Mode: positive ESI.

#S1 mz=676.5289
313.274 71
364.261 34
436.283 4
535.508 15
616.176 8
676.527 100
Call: Level 3: C37H74NO7P | [M+H]+ | PE O-32:1 or isomer. Belongs to ether phosphatidylethanolamine. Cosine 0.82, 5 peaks. Retention time: 7.0 min.
Assigned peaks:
  676.527 precursor
  364.261 C18H39NO4P+
  313.274 C19H37O3+

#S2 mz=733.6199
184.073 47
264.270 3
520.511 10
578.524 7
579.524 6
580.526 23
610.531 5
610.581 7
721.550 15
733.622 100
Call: Level 3: SM 36:0;O2 | C41H85N2O6P | [M+H]+. Retention time: 6.8 min.
Assigned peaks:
  733.622 precursor
  579.524 C32H72N2O4P+
  520.511 C34H66NO2+
  264.270 C18H34N+
  184.073 C5H15NO4P+

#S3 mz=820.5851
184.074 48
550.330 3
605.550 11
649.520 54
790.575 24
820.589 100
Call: Composition C47H83NO8P+; not identified further. Likely class: Glycerophospholipids. (p = 0.90). Retention time: 6.4 min.
Assigned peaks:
  820.589 precursor
  790.575 C46H81NO7P+ (loss of CH2O)
  605.550 C39H73O4+
  550.330 C30H49NO6P+
  184.074 C5H15NO4P+

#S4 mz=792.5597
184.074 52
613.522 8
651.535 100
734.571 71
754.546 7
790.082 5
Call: Level 4: C45H79NO8P+. Retention time: 6.6 min.
Assigned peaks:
  651.535 C43H71O4+
  613.522 C40H69O4+
  184.074 C5H15NO4P+

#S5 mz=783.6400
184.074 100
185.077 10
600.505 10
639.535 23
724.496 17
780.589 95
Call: Lipid: SM 40:3;O2 (C45H87N2O6P, [M+H]+). Retention time: 6.8 min.
Assigned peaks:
  184.074 C5H15NO4P+

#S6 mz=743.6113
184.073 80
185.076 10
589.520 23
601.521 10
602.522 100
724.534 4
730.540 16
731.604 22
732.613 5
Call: [M+H]+ of SM 37:2;O2, C42H83N2O6P (rule-based lipid annotation). Retention time: 6.6 min.
Assigned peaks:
  184.073 C5H15NO4P+

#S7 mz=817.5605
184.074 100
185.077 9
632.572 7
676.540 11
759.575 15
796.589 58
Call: No confident match or formula. Retention time: 6.5 min.

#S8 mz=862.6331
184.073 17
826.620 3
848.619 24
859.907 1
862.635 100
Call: phosphatidylcholine; PC 42:6; C50H88NO8P; [M+H]+. Only the total of carbons and double bonds is known. Retention time: 7.0 min.
Assigned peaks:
  862.635 precursor
  848.619 C49H87NO8P+ (loss of CH2)
  184.073 C5H15NO4P+

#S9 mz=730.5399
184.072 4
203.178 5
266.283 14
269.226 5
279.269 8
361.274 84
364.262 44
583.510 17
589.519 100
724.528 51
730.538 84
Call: Lipid: PE 35:2 (C40H76NO8P, [M+H]+). Only the total of carbons and double bonds is known. Retention time: 6.6 min.
Assigned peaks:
  730.538 precursor
  589.519 C38H69O4+
  583.510 C39H67O3+
  364.262 C18H39NO4P+
  361.274 C23H37O3+
  279.269 C19H35O+
  269.226 C20H29+
  266.283 C18H36N+

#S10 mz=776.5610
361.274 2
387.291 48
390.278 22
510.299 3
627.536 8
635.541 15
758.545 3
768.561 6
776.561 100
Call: Ion C45H79NO7P+, likely [M+H]+ of C45H78NO7P; structure open. Likely class: Glycerophospholipids. (p = 0.99). Retention time: 6.8 min.
Assigned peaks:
  776.561 precursor
  635.541 C43H71O3+
  627.536 C41H71O4+
  510.299 C27H45NO6P+
  387.291 C25H39O3+
  361.274 C23H37O3+

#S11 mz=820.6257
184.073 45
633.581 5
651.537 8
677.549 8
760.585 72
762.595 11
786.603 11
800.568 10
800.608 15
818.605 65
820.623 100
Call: Level 3: PC O-40:6 | C48H86NO7P | [M+H]+. Retention time: 6.8 min.
Assigned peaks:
  820.623 precursor
  762.595 C46H83O6P+•
  651.537 C43H71O4+
  633.581 C41H77O4+
  184.073 C5H15NO4P+

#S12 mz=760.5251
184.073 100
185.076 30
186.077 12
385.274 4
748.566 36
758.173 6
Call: [M+H]+ of PC O-36:8, C44H74NO7P (rule-based lipid annotation). Sum composition; the individual chains are not resolved. Retention time: 6.4 min.
Assigned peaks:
  184.073 C5H15NO4P+

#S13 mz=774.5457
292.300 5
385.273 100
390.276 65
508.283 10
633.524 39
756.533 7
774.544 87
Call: Ion C45H77NO7P+, likely [M+H]+ of C45H76NO7P; structure open. Likely class: Glycerophospholipids. (p = 1.00). Retention time: 6.6 min.
Assigned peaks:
  774.544 precursor
  756.533 C45H75NO6P+ (loss of H2O)
  633.524 C43H69O3+
  508.283 C27H43NO6P+
  390.276 C20H41NO4P+
  292.300 C20H38N+

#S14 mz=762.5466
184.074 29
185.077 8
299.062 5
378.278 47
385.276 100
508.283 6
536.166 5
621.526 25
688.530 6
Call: Composition C44H77NO7P+; not identified further. Likely class: Glycerophospholipids. (p = 1.00). Retention time: 6.9 min.
Assigned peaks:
  621.526 C42H69O3+
  508.283 C27H43NO6P+
  385.276 C25H37O3+
  184.074 C5H15NO4P+

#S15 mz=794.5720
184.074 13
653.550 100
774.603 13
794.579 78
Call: Formula only (level 4): ion C45H81NO8P+; adduct uncertain. Retention time: 7.1 min.
Assigned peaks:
  794.579 precursor
  653.550 C43H73O4+
  184.074 C5H15NO4P+

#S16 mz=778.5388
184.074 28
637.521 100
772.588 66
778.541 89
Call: Composition C44H77NO8P+; not identified further. Likely class: Glycerophospholipids. (p = 0.99). Retention time: 6.5 min.
Assigned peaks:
  778.541 precursor
  637.521 C42H69O4+
  184.074 C5H15NO4P+

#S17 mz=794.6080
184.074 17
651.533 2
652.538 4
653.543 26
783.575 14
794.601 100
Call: [M+H]+ of PC O-38:5, C46H84NO7P (rule-based lipid annotation). Retention time: 6.8 min.
Assigned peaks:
  794.601 precursor
  184.074 C5H15NO4P+

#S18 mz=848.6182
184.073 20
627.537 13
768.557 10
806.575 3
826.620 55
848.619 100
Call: No confident match or formula. Retention time: 7.0 min.

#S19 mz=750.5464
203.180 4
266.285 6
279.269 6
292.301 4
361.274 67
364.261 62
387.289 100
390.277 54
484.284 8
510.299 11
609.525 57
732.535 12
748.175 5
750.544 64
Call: Ion C43H77NO7P+, likely [M+H]+ of C43H76NO7P; structure open. Likely class: Glycerophospholipids. (p = 0.95). Retention time: 6.7 min.
Assigned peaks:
  750.544 precursor
  732.535 C43H75NO6P+ (loss of H2O)
  609.525 C41H69O3+
  510.299 C27H45NO6P+
  484.284 C25H43NO6P+
  390.277 C20H41NO4P+
  387.289 C25H39O3+
  364.261 C18H39NO4P+
  361.274 C23H37O3+
  292.301 C20H38N+
  279.269 C19H35O+
  266.285 C18H36N+
  203.180 C15H23+

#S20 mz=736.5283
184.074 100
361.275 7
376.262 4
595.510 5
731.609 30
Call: [M+H]+ of PC O-34:6, C42H74NO7P (rule-based lipid annotation). Retention time: 6.5 min.
Assigned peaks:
  595.510 C40H67O3+
  376.262 C19H39NO4P+
  361.275 C23H37O3+
  184.074 C5H15NO4P+

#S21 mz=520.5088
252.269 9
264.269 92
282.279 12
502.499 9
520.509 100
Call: Composition C34H66NO2+; not identified further. Likely class: Sphingolipids. (p = 1.00). Retention time: 6.8 min.
Assigned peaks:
  520.509 precursor
  502.499 C34H64NO+ (loss of H2O)
  282.279 C18H36NO+
  264.269 C18H34N+
  252.269 C17H34N+

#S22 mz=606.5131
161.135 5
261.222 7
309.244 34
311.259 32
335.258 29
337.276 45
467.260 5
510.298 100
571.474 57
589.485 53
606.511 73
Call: Level 3: DG 34:4 | C37H64O5 | [M+NH4]+. Retention time: 6.7 min.
Assigned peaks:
  606.511 precursor
  589.485 C37H65O5+ (loss of NH3)
  571.474 C37H63O4+ (loss of H2O + NH3)
  335.258 C21H35O3+
  311.259 C19H35O3+
  309.244 C19H33O3+
  261.222 C18H29O+

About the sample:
Organism or sample type: Rattus norvegicus
Preparation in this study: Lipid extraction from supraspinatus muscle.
This injection: time: 30 days after surgery; setting: left shoulder; health: rotator cuff tear; material: supraspinatus muscle
Title: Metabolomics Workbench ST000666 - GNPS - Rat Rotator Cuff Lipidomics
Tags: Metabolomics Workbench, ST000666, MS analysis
